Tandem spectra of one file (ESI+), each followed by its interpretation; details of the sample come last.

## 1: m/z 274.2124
84.0450|6 <C4H6NO+ loss of C9H22N2O2>, 84.0814|91 <C5H10N+ loss of C8H18N2O3>, 86.0970|100 <C5H12N+ loss of C8H16N2O3>, 120.0809|4, 129.1023|36 <C6H13N2O+ loss of C7H15NO2>, 143.1179|6 <C7H15N2O+ loss of C6H13NO2>, 144.0655|21 <C6H10NO3+ loss of C7H18N2>, 144.1019|18 <C7H14NO2+ loss of C6H14N2O>, 146.1175|3 <C7H16NO2+ loss of C6H12N2O>, 157.1335|45 <C8H17N2O+ loss of C5H11NO2>, 161.0921|35 <C6H13N2O3+ loss of C7H15N>, 161.1284|17 <C7H17N2O2+ loss of C6H11NO>, 171.1128|3 <C8H15N2O2+ loss of C5H13NO>, 185.1284|20 <C9H17N2O2+ loss of C4H11NO>, 257.1857|10 <C13H25N2O3+ loss of NH3>, 274.2122|27 <C13H28N3O3+ precursor>
Result: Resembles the [M+H]+ spectrum of Lysyl-Isoleucine (CCC(C)C(NC(=O)C(N)CCCCN)C(=O)O, m/z 260.1969); the precursor differs by +CH2. Likely C13H27N3O3, observed as [M+H]+. Most simply one more CH2 (methylated form or homolog), position undetermined. Treat the relationship as a lead only. Retention time: 1.4 min.

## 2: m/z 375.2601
84.0450|9 <C4H6NO+>, 84.0814|56 <C5H10N+>, 86.0970|35 <C5H12N+>, 101.0714|4, 102.0555|3, 110.0716|4 <C5H8N3+>, 116.0709|6 <C5H10NO2+>, 120.0809|3, 129.1024|100 <C6H13N2O+>, 134.0812|7 <C5H12NO3+>, 143.1179|4 <C7H15N2O+>, 144.0656|18 <C6H10NO3+>, 144.1020|11 <C7H14NO2+>, 157.1335|4, 161.0921|14 <C6H13N2O3+>, 161.1285|13 <C7H17N2O2+>, 171.1492|5 <C9H19N2O+>, 173.0921|7 <C7H13N2O3+>, 185.1648|3, 187.1081|4 <C8H15N2O3+ loss of C9H20N2O2>, 187.1441|15 <C9H19N2O2+ loss of C8H16N2O3>, 191.1026|3, 197.1286|4, 197.1649|8 <C11H21N2O+ loss of C6H14N2O4>, 215.1389|4, 224.1757|4, 229.1547|4 <C11H21N2O3+ loss of C6H14N2O2>, 242.1862|11 <C12H24N3O2+ loss of C5H11NO3>, 244.1293|5 <C10H18N3O4+ loss of C7H17NO>, 247.1654|4, 262.1396|3, 272.1242|3, 357.2125|6, 357.2507|3, 375.2598|24 <C17H35N4O5+ precursor>
Result: Ion C17H35N4O5+, likely [M+H]+ of C17H34N4O5; structure open. Estimated probability 0.99. Retention time: 1.3 min.

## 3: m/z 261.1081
80.9484|2, 82.9455|1, 84.9603|1, 108.0447|1 <C6H6NO+ loss of C4H11NO5>, 126.0551|2 <C6H8NO2+ loss of C4H9NO4>, 138.0550|1 <C7H8NO2+ loss of C3H9NO4>, 140.0706|1 <C7H10NO2+ loss of C3H7NO4>, 150.0547|1 <C8H8NO2+ loss of C2H9NO4>, 152.0579|1, 153.0658|4 <C7H9N2O2+ loss of C3H8O4>, 154.0500|1 <C7H8NO3+ loss of C3H9NO3>, 154.0735|1, 156.9543|1, 166.0499|1 <C8H8NO3+ loss of C2H9NO3>, 167.0815|4 <C8H11N2O2+ loss of C2H6O4>, 168.0653|1 <C8H10NO3+ loss of C2H7NO3>, 170.0445|1 <C7H8NO4+ loss of C3H9NO2>, 197.0555|1 <C8H9N2O4+ loss of C2H8O2>, 198.0632|1, 199.0711|1 <C8H11N2O4+ loss of C2H6O2>, 200.0792|1, 202.0947|14, 213.0869|5 <C9H13N2O4+ loss of CH4O2>, 214.9035|2, 215.1026|1 <C9H15N2O4+ loss of CH2O2>, 225.0870|2 <C10H13N2O4+ loss of 2 H2O>, 232.9135|1, 246.0845|11 <C9H14N2O6+•>, 261.1080|100 <C10H17N2O6+ precursor>
Result: Ion C10H17N2O6+, likely [M+H]+ of C10H16N2O6; structure open. Class: Carboxylic acids and derivatives. Estimated probability 0.99. Retention time: 0.6 min.
Possible structures for C10H16N2O6 [M+H]+ (probability): COC1=C(N)CC(O)(CO)C(O)C1=NCC(=O)O (in silico), p=0.12 | COC1=C(N)C(O)C(O)(CO)CC1=NCC(=O)O (in silico), p=0.07 | not listed, p=0.81

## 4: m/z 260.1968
84.0450|11 <C4H6NO+ loss of C8H20N2O2>, 84.0814|73 <C5H10N+ loss of C7H16N2O3>, 86.0970|100 <C5H12N+ loss of C7H14N2O3>, 90.0555|9 <C3H8NO2+ loss of C9H18N2O>, 102.0555|10 <C4H8NO2+ loss of C8H18N2O>, 110.0716|17 <C5H8N3+ loss of C7H18O3>, 116.0709|5 <C5H10NO2+ loss of C7H16N2O>, 120.0810|12, 129.1024|57 <C6H13N2O+ loss of C6H13NO2>, 130.0864|20 <C6H12NO2+ loss of C6H14N2O>, 136.0758|9 <C8H10NO+ loss of C4H16N2O2>, 143.1180|46 <C7H15N2O+ loss of C5H11NO2>, 144.0656|25 <C6H10NO3+ loss of C6H16N2>, 144.1020|51 <C7H14NO2+ loss of C5H12N2O>, 147.0764|30 <C5H11N2O3+ loss of C7H15N>, 147.1128|15 <C6H15N2O2+ loss of C6H11NO>, 152.0707|18, 154.0862|11, 157.1336|19 <C8H17N2O+ loss of C4H9NO2>, 160.0969|9 <C7H14NO3+ loss of C5H12N2>, 161.0921|44 <C6H13N2O3+ loss of C6H13N>, 161.1284|52 <C7H17N2O2+ loss of C5H9NO>, 164.0707|5, 170.0927|5, 171.1128|28 <C8H15N2O2+ loss of C4H11NO>, 172.1080|11 <C7H14N3O2+ loss of C5H12O>, 182.0812|11, 183.1129|5 <C9H15N2O2+ loss of C3H11NO>, 185.0883|8, 185.1285|7 <C9H17N2O2+ loss of C3H9NO>, 186.0761|5, 200.0919|6, 214.1076|29, 224.0917|9, 245.1092|18, 260.1970|36 <C12H26N3O3+ precursor>
Result: Ion C12H26N3O3+, likely [M+H]+ of C12H25N3O3; structure open. Class: Carboxylic acids and derivatives. Estimated probability 0.82. Retention time: 1.0 min.

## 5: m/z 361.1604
84.0450|11 <C4H6NO+>, 84.0814|59 <C5H10N+>, 86.0970|50 <C5H12N+>, 102.0554|9 <C4H8NO2+>, 110.0716|7, 116.0708|5 <C5H10NO2+>, 120.0658|7, 129.1024|100 <C6H13N2O+>, 130.0500|8 <C5H8NO3+>, 144.0656|10 <C6H10NO3+>, 144.1019|6 <C7H14NO2+>, 147.0764|25 <C5H11N2O3+>, 157.1336|5 <C8H17N2O+>, 159.0762|6 <C6H11N2O3+>, 161.0921|11 <C6H13N2O3+>, 161.1285|6 <C7H17N2O2+>, 173.0921|8 <C7H13N2O3+ loss of C8H12O5>, 173.1284|8 <C8H17N2O2+ loss of C7H8O6>, 187.1441|12 <C9H19N2O2+ loss of C6H6O6>, 192.0891|7, 197.1650|8 <C11H21N2O+ loss of C4H4O7>, 213.0868|7 <C9H13N2O4+ loss of C6H12O4>, 215.1391|7 <C10H19N2O3+ loss of C5H6O5>, 227.1022|6 <C10H15N2O4+ loss of C5H10O4>, 230.1153|7, 242.1853|8, 248.1241|6, 251.1025|6 <C12H15N2O4+ loss of C3H10O4>, 265.1183|5 <C13H17N2O4+ loss of C2H8O4>, 269.1131|19 <C12H17N2O5+ loss of C3H8O3>, 271.0925|9 <C11H15N2O6+ loss of C4H10O2>, 296.1002|6, 299.1235|12 <C13H19N2O6+ loss of C2H6O2>, 315.1530|7, 328.1265|7, 343.1947|7
Result: Ion C15H25N2O8+, likely [M+H]+ of C15H24N2O8; structure open. Class: Carboxylic acids and derivatives. Estimated probability 0.84. Retention time: 1.0 min.

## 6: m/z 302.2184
84.0450|3 <C4H6NO+>, 84.0814|21 <C5H10N+>, 86.0970|61 <C5H12N+>, 102.0554|2, 110.0716|6 <C5H8N3+ loss of C8H20N2O3>, 111.0749|2, 112.0873|4 <C5H10N3+ loss of C8H18N2O3>, 115.0869|4 <C5H11N2O+ loss of C8H17N3O2>, 116.0709|5 <C5H10NO2+ loss of C8H18N4O>, 129.1024|12 <C6H13N2O+ loss of C7H15N3O2>, 130.0864|21 <C6H12NO2+ loss of C7H16N4O>, 144.1020|3 <C7H14NO2+ loss of C6H14N4O>, 147.1128|2 <C6H15N2O2+ loss of C7H13N3O>, 156.1132|27 <C7H14N3O+ loss of C6H14N2O2>, 172.1080|43 <C7H14N3O2+ loss of C6H14N2O>, 189.1348|6 <C7H17N4O2+ loss of C6H11NO>, 213.0873|3, 214.0903|5, 243.1299|2, 243.1699|3 <C12H23N2O3+ loss of CH5N3>, 253.1658|5 <C12H21N4O2+ loss of CH7NO>, 258.0799|3, 285.1921|9 <C13H25N4O3+ loss of NH3>, 287.1190|3, 302.2182|100 <C13H28N5O3+ precursor>
Result: Ion C13H28N5O3+, likely [M+H]+ of C13H27N5O3; structure open. Class: Carboxylic acids and derivatives. Estimated probability 0.86. Retention time: 0.9 min.

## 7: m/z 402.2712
84.0450|9 <C4H6NO+>, 84.0814|57 <C5H10N+>, 86.0970|36 <C5H12N+>, 101.0714|4, 101.1078|4, 110.0716|6 <C5H8N3+>, 116.0709|3, 120.0810|4, 129.1024|100 <C6H13N2O+>, 131.1180|5 <C6H15N2O+>, 143.1179|4 <C7H15N2O+>, 144.0656|27 <C6H10NO3+>, 147.0764|4, 155.0339|5 <C7H7O4+>, 156.0768|4 <C6H10N3O2+>, 157.1335|4, 161.0921|34 <C6H13N2O3+>, 171.1127|4, 185.1286|4, 197.1648|6 <C11H21N2O+>, 242.1503|6 <C11H20N3O3+ loss of C7H16N2O2>, 242.1868|9 <C12H24N3O2+ loss of C6H12N2O3>, 274.1761|5 <C12H24N3O4+ loss of C6H12N2O>, 402.2726|30 <C18H36N5O5+ precursor>
Result: Ion C18H36N5O5+, likely [M+H]+ of C18H35N5O5; structure open. Estimated probability 0.96. Retention time: 1.1 min.

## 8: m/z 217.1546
81.0341|22 <C5H5O+ loss of C5H16N2O2>, 84.0449|4 <C4H6NO+ loss of C6H15NO2>, 84.0814|13 <C5H10N+ loss of C5H11NO3>, 86.0970|15 <C5H12N+ loss of C5H9NO3>, 99.0446|7 <C5H7O2+ loss of C5H14N2O>, 113.0600|38 <C6H9O2+ loss of C4H12N2O>, 118.0864|91 <C5H12NO2+ loss of C5H9NO>, 129.1022|11 <C6H13N2O+ loss of C4H8O2>, 171.1491|48 <C9H19N2O+ loss of CH2O2>, 197.0809|16, 199.1441|4 <C10H19N2O2+ loss of H2O>, 217.1535|100 <C10H21N2O3+ precursor>
Result: Ion C10H21N2O3+, likely [M+H]+ of C10H20N2O3; structure open. Class: Carboxylic acids and derivatives. Estimated probability 0.97. Retention time: 1.1 min.

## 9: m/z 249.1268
84.0450|10 <C4H6NO+ loss of C6H15NO2S>, 84.0814|29 <C5H10N+ loss of C5H11NO3S>, 86.0970|52 <C5H12N+ loss of C5H9NO3S>, 102.0555|7 <C4H8NO2+ loss of C6H13NOS>, 104.0533|89 <C4H10NS+ loss of C6H11NO3>, 110.0717|22, 116.0710|6 <C5H10NO2+ loss of C5H11NOS>, 118.0865|4, 120.0811|11, 129.1024|15 <C6H13N2O+ loss of C4H8O2S>, 130.0500|4 <C5H8NO3+ loss of C5H13NS>, 130.0865|4, 133.0319|22 <C5H9O2S+ loss of C5H12N2O>, 136.0759|4, 150.0584|100 <C5H12NO2S+ loss of C5H9NO>, 155.1180|12 <C8H15N2O+ loss of C2H6O2S>, 156.0769|4, 158.0996|4, 170.0925|8, 201.1236|16 <C9H17N2O3+ loss of CH4S>, 203.1213|9 <C9H19N2OS+ loss of CH2O2>, 231.1152|3, 249.1251|39 <C10H21N2O3S+ precursor>
Result: Ion C10H21N2O3S+, likely [M+H]+ of C10H20N2O3S; structure open. Class: Carboxylic acids and derivatives. Estimated probability 0.97. Retention time: 1.3 min.

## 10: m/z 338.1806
84.0450|6 <C4H6NO+>, 84.0814|15 <C5H10N+>, 86.0970|11 <C5H12N+>, 88.0762|9 <C4H10NO+>, 98.0605|6 <C5H8NO+>, 100.0761|3, 102.0554|4 <C4H8NO2+>, 110.0716|4, 116.0709|4, 118.0865|4 <C5H12NO2+>, 120.0809|6, 129.1023|9, 130.0863|4, 136.0758|6 <C8H10NO+>, 142.0863|7 <C7H12NO2+ loss of C7H16O6>, 146.0812|3, 160.0968|100 <C7H14NO3+ loss of C7H14O5>, 173.0921|4, 306.1545|13 <C13H24NO7+ loss of CH4O>, 338.1807|23 <C14H28NO8+ precursor>
Result: Ion C14H28NO8+, likely [M+H]+ of C14H27NO8; structure open. Class: Organooxygen compounds. Estimated probability 0.94. Retention time: 1.1 min.

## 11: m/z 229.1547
84.0450|13 <C4H6NO+ loss of C7H15NO2>, 84.0814|5 <C5H10N+ loss of C6H11NO3>, 86.0970|28 <C5H12N+ loss of C6H9NO3>, 116.0709|6 <C5H10NO2+ loss of C6H11NO>, 144.0656|100 <C6H10NO3+ loss of C5H11N>, 229.1546|41 <C11H21N2O3+ precursor>
Result: Tentative composition C11H21N2O3+. Class: Carboxylic acids and derivatives. Estimated probability 0.81. Retention time: 0.9 min.

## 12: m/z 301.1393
84.0449|1 <C4H6NO+>, 84.0813|7 <C5H10N+>, 86.0970|4 <C5H12N+>, 102.0554|1, 110.0716|14, 116.0708|1, 129.1024|4 <C6H13N2O+ loss of C7H8O5>, 130.0865|1, 138.0550|1 <C7H8NO2+ loss of C6H13NO4>, 140.0706|2 <C7H10NO2+ loss of C6H11NO4>, 152.0702|1 <C8H10NO2+ loss of C5H11NO4>, 153.0658|1 <C7H9N2O2+ loss of C6H12O4>, 165.0659|2 <C8H9N2O2+ loss of C5H12O4>, 166.0500|1 <C8H8NO3+ loss of C5H13NO3>, 167.0814|1 <C8H11N2O2+ loss of C5H10O4>, 168.0654|1 <C8H10NO3+ loss of C5H11NO3>, 170.0810|1 <C8H12NO3+ loss of C5H9NO3>, 180.0650|1, 186.0761|1, 193.0969|1 <C10H13N2O2+ loss of C3H8O4>, 194.1049|1, 198.0774|1 <C9H12NO4+ loss of C4H9NO2>, 209.0556|2, 213.0870|17 <C9H13N2O4+ loss of C4H8O2>, 216.0865|1 <C9H14NO5+ loss of C4H7NO>, 223.1079|1, 226.0711|1 <C10H12NO5+ loss of C3H9NO>, 237.0870|1 <C11H13N2O4+ loss of C2H8O2>, 238.0947|1, 242.1260|5 <C11H18N2O4+•>, 253.1182|2 <C12H17N2O4+ loss of CH4O2>, 255.1341|1 <C12H19N2O4+ loss of CH2O2>, 257.0767|9 <C10H13N2O6+ loss of C3H8>, 269.1072|1, 286.1158|8 <C12H18N2O6+•>, 301.1393|100 <C13H21N2O6+ precursor>
Result: Ion C13H21N2O6+, likely [M+H]+ of C13H20N2O6; structure open. Class: Carboxylic acids and derivatives. Estimated probability 0.94. Retention time: 0.9 min.

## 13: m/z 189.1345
84.0814|8 <C5H10N+ loss of C2H7N3O2>, 85.0654|4, 86.0970|13 <C5H12N+ loss of C2H5N3O2>, 112.0872|9 <C5H10N3+ loss of C2H7NO2>, 130.0864|100 <C6H12NO2+ loss of CH5N3>, 144.1020|3, 157.1085|4 <C6H13N4O+ loss of CH4O>, 172.1080|32 <C7H14N3O2+ loss of NH3>, 189.1347|80 <C7H17N4O2+ precursor>
Result: Composition C7H17N4O2+; not identified further. Estimated probability 0.99. Retention time: 1.1 min.

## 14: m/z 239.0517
78.9677|5 <CH3S2+ loss of C6H12N2O3>, 84.0450|22 <C4H6NO+ loss of C3H9NO2S2>, 84.0813|11 <C5H10N+ loss of C2H5NO3S2>, 85.0402|13 <C3H5N2O+ loss of C4H10O2S2>, 86.0970|9 <C5H12N+ loss of C2H3NO3S2>, 89.0602|24 <C4H9O2+ loss of C3H6N2OS2>, 90.0555|7 <C3H8NO2+ loss of C4H7NOS2>, 92.0169|27 <C2H6NOS+ loss of C5H9NO2S>, 112.0396|60 <C5H6NO2+ loss of C2H9NOS2>, 113.0348|8 <C4H5N2O2+ loss of C3H10OS2>, 120.0810|3, 122.0094|40 <C3H8NS2+ loss of C4H7NO3>, 126.0550|3, 129.1023|6 <C6H13N2O+ loss of CH2O2S2>, 133.0860|11 <C6H13O3+ loss of CH2N2S2>, 144.0655|100 <C6H10NO3+ loss of CH5NS2>, 145.0607|16 <C5H9N2O3+ loss of C2H6S2>, 165.0658|4, 168.0147|4 <C4H10NO2S2+ loss of C3H5NO>, 191.0484|95 <C6H11N2O3S+ loss of CH4S>, 222.0252|9 <C7H12NO3S2+ loss of NH3>, 239.0513|4 <C7H15N2O3S2+ precursor>
Result: Ion C7H15N2O3S2+, likely [M+H]+ of C7H14N2O3S2; structure open. Class: Carboxylic acids and derivatives. Estimated probability 0.93. Retention time: 1.2 min.
Possible structures for C7H14N2O3S2 [M+H]+ (probability): CSSCC(N)C(=O)NC(C)C(=O)O (in silico), p=0.08 | COC(=O)CNC(=O)C(N)CSSC (in silico), p=0.04 | not listed, p=0.88

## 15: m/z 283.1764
84.0813|3, 86.0969|10 <C5H12N+ loss of C8H11N3O3>, 110.0715|42 <C5H8N3+ loss of C8H15NO3>, 166.0611|4 <C7H8N3O2+ loss of C6H15NO>, 170.0923|100 <C7H12N3O2+ loss of C6H11NO>, 251.1500|6 <C12H19N4O2+ loss of CH4O>, 265.1657|4 <C13H21N4O2+ loss of H2O>, 283.1762|22 <C13H23N4O3+ precursor>
Result: Ion C13H23N4O3+, likely [M+H]+ of C13H22N4O3; structure open. Class: Carboxylic acids and derivatives. Estimated probability 1.00. Retention time: 0.9 min.
Possible structures for C13H22N4O3 [M+H]+ (probability): COC(=O)C(Cc1cnc[nH]1)NC(=O)C(N)CC(C)C (in silico), p=0.19 | not listed, p=0.81

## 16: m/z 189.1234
84.0450|4 <C4H6NO+ loss of C4H11NO2>, 84.0814|7 <C5H10N+ loss of C3H7NO3>, 85.0483|3, 86.0970|100 <C5H12N+ loss of C3H5NO3>, 112.0872|6, 130.0864|67 <C6H12NO2+ loss of C2H5NO>, 144.1020|3, 172.1080|21
Result: Ion C8H17N2O3+, likely [M+H]+ of C8H16N2O3; structure open. Class: Carboxylic acids and derivatives. Estimated probability 0.93. Retention time: 1.0 min.

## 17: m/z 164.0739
87.0268|11 <C4H7S+ loss of C2H7NO2>, 88.0398|10 <C3H6NO2+ loss of C3H8S>, 104.0532|100 <C4H10NS+ loss of C2H4O2>, 116.0708|20 <C5H10NO2+ loss of CH4S>, 147.0473|52 <C6H11O2S+ loss of NH3>, 164.0737|11 <C6H14NO2S+ precursor>
Result: Composition C6H14NO2S+; not identified further. Class: Carboxylic acids and derivatives. Estimated probability 1.00. Retention time: 1.2 min.

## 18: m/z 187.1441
84.0813|52 <C5H10N+ loss of C4H9NO2>, 86.0969|100 <C5H12N+ loss of C4H7NO2>, 87.1002|3, 129.1023|28 <C6H13N2O+ loss of C3H6O>, 130.0863|21 <C6H12NO2+ loss of C3H7N>, 144.1019|41 <C7H14NO2+ loss of C2H5N>, 147.1128|15 <C6H15N2O2+ loss of C3H4>, 161.1284|27 <C7H17N2O2+ loss of C2H2>, 172.1079|6
Result: Composition C9H19N2O2+; not identified further. Estimated probability 0.99. Retention time: 1.1 min.

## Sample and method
Species named by the depositors: Lingulodinium
Mass spectrometer: Q Exactive
Material: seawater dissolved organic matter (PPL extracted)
Method: positive mode
Setting: coastal pier, red tide bloom
Study: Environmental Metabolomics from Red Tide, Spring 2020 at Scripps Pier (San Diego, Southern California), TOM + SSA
